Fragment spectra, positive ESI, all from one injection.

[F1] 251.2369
m=251.237 h=100 [precursor]
m=169.159 h=69 [C11H21O+ (loss of C6H10)]
m=153.127 h=30 [C10H17O+ (loss of C7H14)]
m=135.117 h=17 [C10H15+]
m=121.101 h=20 [C9H13+]
m=109.101 h=33 [C8H13+]
m=95.086 h=70 [C7H11+]
m=83.086 h=26 [C6H11+]
m=81.070 h=47 [C6H9+]
m=71.086 h=18 [C5H11+]
m=69.070 h=44 [C5H9+]
m=67.055 h=28 [C5H7+]
m=57.070 h=21 [C4H9+]
m=57.034 h=17 [C3H5O+]
Result: C17H31O+; most likely C17H30O as [M+H]+. No structure assigned. Class: Organooxygen compounds. Confidence 0.85. It comes off at 323 s.
Possible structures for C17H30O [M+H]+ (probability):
CCCCCCCCC(=O)C=CC1CCCCC1 (in silico), p=0.11
none of these, p=0.89

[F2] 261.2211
m=261.221 h=100 [precursor]
m=243.211 h=40 [C18H27+ (loss of H2O)]
m=149.133 h=15 [C11H17+]
m=147.117 h=14 [C11H15+]
m=135.117 h=17 [C10H15+]
m=133.101 h=11 [C10H13+]
m=121.101 h=28 [C9H13+]
m=109.101 h=15 [C8H13+]
m=107.086 h=16 [C8H11+]
m=95.086 h=25 [C7H11+]
m=93.070 h=15 [C7H9+]
m=81.070 h=25 [C6H9+]
m=67.055 h=17 [C5H7+]
m=57.070 h=13 [C4H9+]
Result: The ion is C18H29O+. Class: Fatty Acyls. Confidence 1.00. It comes off at 324 s.

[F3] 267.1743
m=267.174 h=100 [precursor]
m=226.131 h=18
m=225.128 h=89 [C16H17O+ (loss of C3H6)]
m=224.120 h=13 [C16H16O+•]
m=207.117 h=10 [C16H15+ (loss of C3H8O)]
m=197.133 h=12 [C15H17+ (loss of C4H6O)]
m=197.096 h=8 [C14H13O+ (loss of C5H10)]
m=184.025 h=5
m=155.086 h=11 [C12H11+]
m=109.101 h=4 [C8H13+]
m=98.984 h=4
m=95.086 h=16 [C7H11+]
m=81.070 h=5 [C6H9+]
m=69.070 h=5 [C5H9+]
Result: The ion is C19H23O+. Confidence 1.00. It comes off at 324 s.

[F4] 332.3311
m=332.331 h=100 [precursor]
m=272.209 h=5
m=271.206 h=15
m=253.195 h=6
m=241.272 h=5
m=240.269 h=26 [C16H34N+ (loss of C7H8)]
m=215.144 h=4
m=177.055 h=10
m=149.096 h=9
m=123.117 h=4 [C9H15+]
m=109.101 h=4 [C8H13+]
m=91.054 h=53 [C7H7+]
m=83.086 h=5 [C6H11+]
m=58.066 h=20 [C3H8N+]
Result: The ion is C23H42N+. Class: Benzene and substituted derivatives. Confidence 1.00. It comes off at 327 s.

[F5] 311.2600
m=293.247 h=40 [C19H33O2+ (loss of H2O)]
m=197.154 h=61 [C12H21O2+]
m=149.133 h=35 [C11H17+]
m=135.117 h=38 [C10H15+]
m=123.117 h=34 [C9H15+]
m=121.101 h=49 [C9H13+]
m=109.101 h=68 [C8H13+]
m=107.086 h=37 [C8H11+]
m=95.086 h=100 [C7H11+]
m=93.070 h=34 [C7H9+]
m=83.086 h=55 [C6H11+]
m=81.070 h=92 [C6H9+]
m=69.070 h=44 [C5H9+]
m=67.055 h=42 [C5H7+]
Result: The ion is C19H35O3+. Confidence 1.00. It comes off at 327 s.

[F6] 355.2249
m=355.225 h=100 [precursor]
m=336.289 h=13
m=315.195 h=30
m=187.111 h=22 [C13H15O+]
m=182.190 h=19
m=109.101 h=32 [C8H13+]
m=97.101 h=16 [C7H13+]
m=95.086 h=36 [C7H11+]
m=83.086 h=19 [C6H11+]
m=81.070 h=32 [C6H9+]
m=71.086 h=16 [C5H11+]
m=69.070 h=27 [C5H9+]
m=67.055 h=20 [C5H7+]
m=57.070 h=19 [C4H9+]
Result: C21H32NaO3+; most likely C21H32O3 as [M+Na]+. No structure assigned. Confidence 0.91. It comes off at 330 s.

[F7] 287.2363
m=287.236 h=100 [precursor]
m=269.226 h=3 [C20H29+ (loss of H2O)]
m=231.174 h=5 [C16H23O+ (loss of C4H8)]
m=213.164 h=3 [C16H21+ (loss of C4H10O)]
m=199.148 h=2 [C15H19+ (loss of C5H12O)]
m=164.115 h=4
m=163.112 h=27 [C11H15O+]
m=149.096 h=3 [C10H13O+]
m=137.096 h=7 [C9H13O+]
m=135.117 h=5 [C10H15+]
m=123.117 h=6 [C9H15+]
m=109.101 h=8 [C8H13+]
m=107.086 h=5 [C8H11+]
m=93.070 h=4 [C7H9+]
Result: C20H31O+; most likely C20H30O as [M+H]+. No structure assigned. Class: Prenol lipids. Confidence 0.95. It comes off at 338 s.

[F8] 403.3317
m=403.331 h=10 [precursor]
m=282.277 h=4
m=281.294 h=18 [C18H37N2+]
m=185.081 h=4
m=165.102 h=39 [C9H13N2O+]
m=149.079 h=4
m=148.076 h=100 [C9H10NO+]
m=147.092 h=13 [C9H11N2+]
m=129.019 h=10
m=109.101 h=3
m=105.034 h=8 [C7H5O+]
m=95.085 h=4
m=71.086 h=3
m=57.070 h=3
Result: C25H43N2O2+; most likely C25H42N2O2 as [M+H]+. No structure assigned. Confidence 0.98. It comes off at 342 s.

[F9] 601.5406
m=547.509 h=20 [C36H67O3+ (loss of 3 H2O)]
m=529.498 h=33 [C36H65O2+ (loss of H8O4)]
m=135.117 h=25 [C10H15+]
m=123.117 h=38 [C9H15+]
m=121.101 h=21 [C9H13+]
m=111.117 h=29 [C8H15+]
m=109.101 h=68 [C8H13+]
m=97.101 h=59 [C7H13+]
m=95.086 h=100 [C7H11+]
m=83.086 h=52 [C6H11+]
m=81.070 h=77 [C6H9+]
m=69.070 h=46 [C5H9+]
m=67.055 h=41 [C5H7+]
m=55.055 h=21 [C4H7+]
Result: C36H73O6+; most likely C36H72O6 as [M+H]+. No structure assigned. Confidence 0.98. It comes off at 345 s.

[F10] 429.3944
m=338.342 h=23
m=145.122 h=46 [C8H17O2+]
m=123.117 h=32 [C9H15+]
m=111.117 h=32 [C8H15+]
m=109.101 h=86 [C8H13+]
m=97.101 h=100 [C7H13+]
m=95.086 h=87 [C7H11+]
m=83.086 h=60 [C6H11+]
m=81.070 h=73 [C6H9+]
m=71.086 h=24 [C5H11+]
m=69.070 h=53 [C5H9+]
m=67.055 h=33 [C5H7+]
m=57.070 h=49 [C4H9+]
m=55.055 h=23 [C4H7+]
Result: Ion formula probably C26H53O4+. Confidence 0.79. It comes off at 350 s.

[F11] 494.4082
m=454.339 h=4
m=453.335 h=13
m=449.385 h=18 [C25H53O6+ (loss of CH3NO)]
m=371.322 h=4
m=239.149 h=61 [C10H23O6+]
m=177.113 h=6
m=133.086 h=63
m=95.086 h=5 [C7H11+]
m=89.060 h=100
m=85.101 h=21 [C6H13+]
m=81.070 h=4 [C6H9+]
m=73.029 h=52 [C3H5O2+]
m=71.086 h=28 [C5H11+]
m=57.070 h=26 [C4H9+]
Result: C26H56NO7+; most likely C26H52O7 as [M+NH4]+. No structure assigned. Confidence 0.91. It comes off at 352 s.
Possible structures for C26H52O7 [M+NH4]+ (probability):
CCCCCCCCCCCCCCCOCCOCCOCCOCCOCCOC=O (in silico), p=0.09
CCCCCCCCCCCCCCCC(=O)OCCOCCOCCOCCOCCO, p=0.05
none of these, p=0.86

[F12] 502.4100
m=468.377 h=24
m=467.374 h=67 [C28H51O5+ (loss of H2O + NH3)]
m=314.277 h=21
m=313.273 h=100 [C19H37O3+]
m=230.147 h=13
m=229.144 h=88 [C12H21O4+]
m=173.118 h=28 [C9H17O3+]
m=109.101 h=72 [C8H13+]
m=95.086 h=23 [C7H11+]
m=83.086 h=16 [C6H11+]
m=81.070 h=15 [C6H9+]
m=71.086 h=14 [C5H11+]
m=67.055 h=33 [C5H7+]
m=57.070 h=21 [C4H9+]
Result: Ion formula probably C28H56NO6+. It comes off at 354 s.

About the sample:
Mass spectrometer: Q Exactive
Sample metadata: run type: medium control; material: bedding
Project: ONR RatStudy
Tags: Sleep Deprivation
MassIVE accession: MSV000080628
